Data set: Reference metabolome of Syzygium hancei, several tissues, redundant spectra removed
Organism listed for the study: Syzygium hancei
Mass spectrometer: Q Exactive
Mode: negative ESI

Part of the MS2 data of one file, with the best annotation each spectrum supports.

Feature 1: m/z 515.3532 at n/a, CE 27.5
- ++++ (over 60%): 339.2328 [C23H31O2-] 515.3530 [C35H47O3- precursor]
- +++ (25 to 60%): 163.1130 [C11H15O-]
- ++ (5 to 25%): 283.1695 340.2362 351.2330 [C24H31O2-]
- + (up to 5%): 177.1285 [C12H17O-] 208.1103 281.1544 282.1622
Ion C35H47O3-, likely [M-H]- of C35H48O3; structure open. Class: Benzene and substituted derivatives. Confidence 1.00.

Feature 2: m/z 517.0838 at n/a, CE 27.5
- ++++ (over 60%): 205.0507 [C11H9O4-] 337.0203 [C14H9O10-]
- +++ (25 to 60%): 163.0401 [C9H7O3-] 193.0142 [C9H5O5-] 249.0406 [C12H9O6-] 499.0735 [C20H19O15- loss of H2O]
- ++ (5 to 25%): 96.9603 133.0661 [C9H9O-] 135.0453 [C8H7O2-] 149.0248 [C8H5O3-] 151.0403 [C8H7O3-] 159.0447 [C10H7O2-] 161.0609 [C10H9O2-] 177.0554 [C10H9O3-] 179.0713 [C10H11O3-] 187.0400 [C11H7O3-] 190.0274 [C10H6O4-•] 203.0351 [C11H7O4-] 204.0428 223.0611 [C11H11O5-] 231.0300 [C12H7O5-] 293.0304 [C13H9O8-] 338.0240 411.0950 [C18H19O11-] 517.0836 [C20H21O16- precursor]
- + (up to 5%): 59.0139 121.0657 149.0608 162.0323 165.0195 [C8H5O4-] 191.0347 [C10H7O4-] 206.0539 233.0083 247.0243 455.0840 500.0751
Ion C20H21O16-, likely [M-H]- of C20H22O16; structure open. Class: Saccharolipids. Confidence 1.00.

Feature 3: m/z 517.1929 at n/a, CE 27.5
- ++++ (over 60%): 59.0138 [C2H3O2-] 71.0139 [C3H3O2-] 89.0244 [C3H5O3-] 148.0533 [C9H8O2-•]
- +++ (25 to 60%): 101.0245 [C4H5O3-] 125.0246 [C6H5O3-] 135.0453 [C8H7O2-] 149.0457 [C5H9O5-] 163.0766 [C10H11O2-] 179.0348 [C9H7O4-] 179.1080 [C11H15O2-] 293.0883 [C11H17O9-]
- ++ (5 to 25%): 58.0059 61.9883 73.0295 [C3H5O2-] 83.0139 [C4H3O2-] 85.0296 [C4H5O2-] 87.0089 [C3H3O3-] 97.0295 [C5H5O2-] 113.0246 [C5H5O3-] 119.0348 [C4H7O4-] 128.0354 131.0351 [C5H7O4-] 135.1178 [C10H15-] 143.0466 161.0972 [C11H13O-] 203.1075 [C13H15O2-] 223.0965 233.0658 306.0766 311.1366 325.1291 [C16H21O7-] 337.0909 385.1507 [C18H25O9-] 473.2057
- + (up to 5%): 69.0344 [C4H5O-]
The ion is C23H33O13-. Confidence 1.00.

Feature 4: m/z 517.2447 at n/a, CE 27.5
- ++++ (over 60%): 145.0297 [C9H5O2-]
- +++ (25 to 60%): 117.0348 [C8H5O-] 517.2437 [C28H37O9- precursor]
- ++ (5 to 25%): 59.0139 [C2H3O2-] 71.0139 [C3H3O2-] 119.0504 [C8H7O-] 163.0403 [C9H7O3-]
- + (up to 5%): 61.9884 85.0295 89.0246 101.0245 [C4H5O3-] 113.0247 125.0247 146.0333
Ion C28H37O9-, likely [M-H]- of C28H38O9; structure open. Confidence 0.95.

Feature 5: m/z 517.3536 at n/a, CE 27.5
- ++++ (over 60%): 485.3273 [C30H45O5- loss of CH4O]
- ++ (5 to 25%): 73.0295 [C3H5O2-] 407.2953 [C28H39O2-] 486.3306
- + (up to 5%): 57.0345 59.0138 392.2726 439.3213
Ion C31H49O6-, likely [M-H]- of C31H50O6; structure open. Confidence 0.98.
Ranked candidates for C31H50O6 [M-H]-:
  COC(=O)C12CCC(C)C(C)C1C1=CCC3C4(C)CC(O)C(O)C(C)(CO)C4C(O)CC3(C)C1(C)CC2 0.24
  COC(=O)C12CCC(C)C(C)(O)C1C1=CCC3C4(C)CC(O)C(O)C(C)(CO)C4CCC3(C)C1(C)CC2 0.06
  COC1C=C2C3CC(C)(C)CCC3(C(=O)O)CCC2(C)C2(C)CCC3C(C)(CO)C(O)C(O)CC3(C)C12 0.03
  something else 0.67

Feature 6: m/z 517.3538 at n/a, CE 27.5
- ++++ (over 60%): 59.0138 [C2H3O2-]
- + (up to 5%): 153.0557 355.1899 457.3329
The ion is C31H49O6-. Confidence 0.97.
Ranked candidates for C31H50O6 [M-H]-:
  CC(=O)OC1CC2(C)C(CC(O)C3C4(C)CCC(O)C(C)C4CCC32C)C1C(CCC=C(C)C)C(=O)O 0.12
  CCCCCC1CCC(C2(C)CCC(O)C3(C)C2C(OC(C)=O)CC(C)C3(O)CCC2=CC(=O)OC2)C1 0.03
  something else 0.85

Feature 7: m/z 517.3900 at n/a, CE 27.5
- ++++ (over 60%): 59.0138 [C2H3O2-]
- ++ (5 to 25%): 153.0558 [C8H9O3-]
The ion is C32H53O5-. Confidence 0.93.
Ranked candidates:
  CC(=O)OC1CC2C3(C)CCC(O)C(C)(C)C3CCC2(C)C2(C)CCC(C3(C)CCC(C(C)(C)O)O3)C12 as [M-H]- 0.11
  gamma-Irigermanal, C=C1CCC(C)C(C)(C)C1CCC(C)=CCCC1(C)C(CCCO)C(=C(C)C=O)CCC1(C)O as [M+HCOO]- 0.03
  something else 0.86

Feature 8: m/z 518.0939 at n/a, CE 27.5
- ++++ (over 60%): 160.0405 [C9H6NO2-]
- ++ (5 to 25%): 125.0246 [C6H5O3-] 169.0143 [C7H5O5-] 313.0566 [C13H13O9-] 366.0829 [C16H16NO9-] 474.1047 [C22H20NO11- loss of CO2] 518.0938 [C23H20NO13- precursor]
- + (up to 5%): 107.0140 116.0505 116.9286 123.0087 161.0439 204.0310
Ion C23H20NO13-; neutral C23H21NO13, RDBE 14; structure open.

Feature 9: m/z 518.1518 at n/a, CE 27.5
- ++++ (over 60%): 366.1405 [C14H24NO10-] 518.1517 [C21H28NO14- precursor]
- +++ (25 to 60%): 186.0773 [C8H12NO4-] 204.0879 [C8H14NO5-]
- ++ (5 to 25%): 59.0138 [C2H3O2-] 71.0139 [C3H3O2-] 85.0295 [C4H5O2-] 89.0245 [C3H5O3-] 96.9602 101.0246 [C4H5O3-] 124.0768 [C7H10NO-] 125.0246 [C6H5O3-] 144.0668 [C6H10NO3-] 158.0826 [C7H12NO3-] 169.0144 [C7H5O5-] 211.0250 [C9H7O6-] 249.0404 [C12H9O6-] 271.0460 [C11H11O8-] 300.9991 500.1401
- + (up to 5%): 58.0298 [C2H4NO-] 84.0455 [C4H6NO-] 95.0140 100.0406 [C4H6NO2-] 107.0140 113.0246 [C5H5O3-] 114.0926 116.0716 119.0350 123.0088 140.0717 [C7H10NO2-] 168.0068 168.0667 [C8H10NO3-] 275.0193 [C13H7O7-] 348.1304 [C14H22NO9-] 367.1428
Ion formula probably C21H28NO14-. Confidence 0.86.

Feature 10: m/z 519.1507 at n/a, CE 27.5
- ++++ (over 60%): 297.0768 [C17H13O5-]
- +++ (25 to 60%): 282.0534 [C16H10O5-•]
- ++ (5 to 25%): 59.0138 [C2H3O2-] 298.0804
- + (up to 5%): 281.0456 [C16H9O5-] 283.0569
The ion is C25H27O12-. Confidence 0.99.

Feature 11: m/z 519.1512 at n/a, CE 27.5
- ++++ (over 60%): 519.1503 [C25H27O12- precursor]
- +++ (25 to 60%): 121.0297 [C7H5O2-] 169.0144 [C7H5O5-] 397.1142 [C18H21O10-]
- ++ (5 to 25%): 59.0139 [C2H3O2-] 71.0139 [C3H3O2-] 101.0245 [C4H5O3-] 107.0139 117.0347 [C8H5O-] 123.0090 125.0246 [C6H5O3-] 139.0040 145.0297 [C9H5O2-] 151.0039 168.0068 [C7H4O5-•] 337.0930 [C16H17O8-]
- + (up to 5%): 61.9884 73.0294 [C3H5O2-] 85.0296 [C4H5O2-] 89.0245 [C3H5O3-] 95.0139 [C5H3O2-] 111.0092 [C5H3O3-] 113.0247 [C5H5O3-] 135.0451 [C8H7O2-] 137.0244 [C7H5O3-] 140.0119 [C6H4O4-•] 141.0197 [C6H5O4-] 163.0406 [C9H7O3-] 166.9986 191.0716 [C11H11O3-] 211.0251 [C9H7O6-] 217.0508 [C12H9O4-] 235.0614 [C12H11O5-] 271.0469 [C11H11O8-] 277.0727 [C14H13O6-] 313.0577 [C13H13O9-]
The ion is C25H27O12-. Confidence 0.99.

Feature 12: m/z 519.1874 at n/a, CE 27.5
- ++++ (over 60%): 211.0248 [C9H7O6-] 271.0460 [C11H11O8-]
- +++ (25 to 60%): 169.0143 [C7H5O5-]
- ++ (5 to 25%): 59.0138 [C2H3O2-] 71.0139 [C3H3O2-] 125.0245 [C6H5O3-] 168.0065 [C7H4O5-•] 331.0671 [C13H15O10-] 519.1889 [C26H31O11- precursor]
- + (up to 5%): 89.0245 [C3H5O3-] 101.0245 107.0140 123.0090 124.0161 139.0037 140.0116 179.1080 212.0292 272.0490 313.1142 [C11H21O10-]
Ion C26H31O11-, likely [M-H]- of C26H32O11; structure open. Confidence 0.94.

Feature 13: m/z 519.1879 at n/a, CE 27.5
- ++++ (over 60%): 211.0248 [C9H7O6-] 271.0459 [C11H11O8-]
- +++ (25 to 60%): 169.0143 [C7H5O5-]
- ++ (5 to 25%): 59.0139 [C2H3O2-] 125.0245 [C6H5O3-] 168.0065 [C7H4O5-•] 331.0673 [C13H15O10-] 519.1879 [C26H31O11- precursor]
- + (up to 5%): 71.0138 [C3H3O2-] 89.0244 107.0139 111.0088 123.0088 124.0163 139.0038 140.0118 167.0353 212.0286 272.0492 313.1154
Ion C26H31O11-, likely [M-H]- of C26H32O11; structure open. Confidence 0.94.

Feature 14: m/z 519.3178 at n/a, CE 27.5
- ++++ (over 60%): 519.3174 [C26H47O10- precursor]
- +++ (25 to 60%): 59.0138 [C2H3O2-] 71.0139 [C3H3O2-] 101.0245 [C4H5O3-] 357.2647 [C20H37O5-]
- ++ (5 to 25%): 57.0345 [C3H5O-] 61.9883 73.0295 [C3H5O2-] 83.0139 [C4H3O2-] 85.0295 [C4H5O2-] 87.0088 [C3H3O3-] 89.0245 [C3H5O3-] 113.0246 [C5H5O3-] 119.0351 [C4H7O4-] 125.0245 [C6H5O3-] 161.0458 [C6H9O5-] 165.0920 [C10H13O2-] 167.1077 [C10H15O2-] 169.0145 [C7H5O5-]
- + (up to 5%): 55.0188 [C3H3O-] 72.9933 [C2HO3-] 95.0140 [C5H3O2-] 99.0090 [C4H3O3-] 111.0088 [C5H3O3-] 119.0502 [C8H7O-] 121.1025 [C9H13-] 143.0347 [C6H7O4-] 149.0459 [C5H9O5-] 151.0038 159.0302 [C6H7O5-] 179.0560 [C6H11O6-] 200.1417 211.0250 [C9H7O6-] 271.0618 339.2537 358.2663
The ion is C26H47O10-. Confidence 0.99.

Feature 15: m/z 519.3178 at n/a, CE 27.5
- ++++ (over 60%): 59.0138 [C2H3O2-] 71.0139 [C3H3O2-] 519.3164 [C26H47O10- precursor]
- +++ (25 to 60%): 89.0245 [C3H5O3-] 101.0245 [C4H5O3-] 357.2646 [C20H37O5-]
- ++ (5 to 25%): 61.9883 73.0295 [C3H5O2-] 83.0139 [C4H3O2-] 85.0295 [C4H5O2-] 87.0088 [C3H3O3-] 95.0138 [C5H3O2-] 111.0088 [C5H3O3-] 113.0246 [C5H5O3-] 115.0767 [C6H11O2-] 119.0351 [C4H7O4-] 123.0089 125.0245 [C6H5O3-] 139.0038 151.0039 161.0457 [C6H9O5-] 168.0065 [C7H4O5-•] 169.0143 [C7H5O5-] 179.0563 [C6H11O6-] 211.0249 [C9H7O6-] 271.0462 [C11H11O8-]
- + (up to 5%): 57.0346 [C3H5O-] 58.0061 72.9931 [C2HO3-] 99.0089 [C4H3O3-] 107.0138 140.0117 143.0350 [C6H7O4-] 165.0921 [C10H13O2-] 209.0452 [C10H9O5-] 358.2676
The ion is C26H47O10-. Confidence 0.99.

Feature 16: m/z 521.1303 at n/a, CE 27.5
- ++++ (over 60%): 152.0116 [C7H4O4-•] 271.0461 [C11H11O8-] 521.1299 [C24H25O13- precursor]
- +++ (25 to 60%): 108.0218 [C6H4O2-•] 211.0249 [C9H7O6-] 399.0933 [C17H19O11-]
- ++ (5 to 25%): 109.0299 [C6H5O2-] 121.0296 [C7H5O2-] 125.0245 [C6H5O3-] 168.0065 169.0143 [C7H5O5-] 331.0673 [C13H15O10-]
- + (up to 5%): 59.0138 107.0139 123.0091 140.0117 151.0036 153.0184 163.0401 272.0490 400.0950
Ion C24H25O13-, likely [M-H]- of C24H26O13; structure open. Confidence 1.00.

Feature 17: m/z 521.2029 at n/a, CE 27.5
- ++++ (over 60%): 271.0461 [C11H11O8-] 521.2034 [C26H33O11- precursor]
- +++ (25 to 60%): 125.0246 [C6H5O3-] 169.0144 [C7H5O5-] 211.0249 [C9H7O6-]
- ++ (5 to 25%): 59.0138 [C2H3O2-] 71.0139 [C3H3O2-] 107.0139 123.0090 151.0039 168.0066 [C7H4O5-•]
- + (up to 5%): 73.0295 83.0139 85.0297 [C4H5O2-] 89.0246 [C3H5O3-] 95.0143 101.0245 [C4H5O3-] 111.0090 [C5H3O3-] 113.0247 [C5H5O3-] 119.0353 124.0166 139.0038 140.0119 167.0353 170.0181 212.0280 241.0354 272.0491 331.0680 [C13H15O10-] 359.2787
Ion C26H33O11-, likely [M-H]- of C26H34O11; structure open. Class: Fatty Acyls. Confidence 0.98.
Ranked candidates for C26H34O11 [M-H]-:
  CC1=CC(=O)CC(C)(C)C1C=CC(C)OC1OC(COC(=O)c2cc(O)c(O)c(O)c2)C(O)C(O)C1O 0.23
  something else 0.77

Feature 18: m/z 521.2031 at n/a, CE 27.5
- ++++ (over 60%): 271.0461 [C11H11O8-]
- +++ (25 to 60%): 169.0144 [C7H5O5-] 211.0249 [C9H7O6-]
- ++ (5 to 25%): 123.0090 125.0245 [C6H5O3-] 168.0065 272.0493 331.0671 [C13H15O10-] 521.2035 [C26H33O11- precursor]
- + (up to 5%): 59.0137 107.0138 111.0088 124.0168 139.0038 140.0120 151.0037 212.0287 241.0346
Ion C26H33O11-, likely [M-H]- of C26H34O11; structure open. Class: Fatty Acyls. Confidence 0.98.
Ranked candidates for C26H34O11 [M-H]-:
  CC1=CC(=O)CC(C)(C)C1C=CC(C)OC1OC(COC(=O)c2cc(O)c(O)c(O)c2)C(O)C(O)C1O 0.23
  something else 0.77
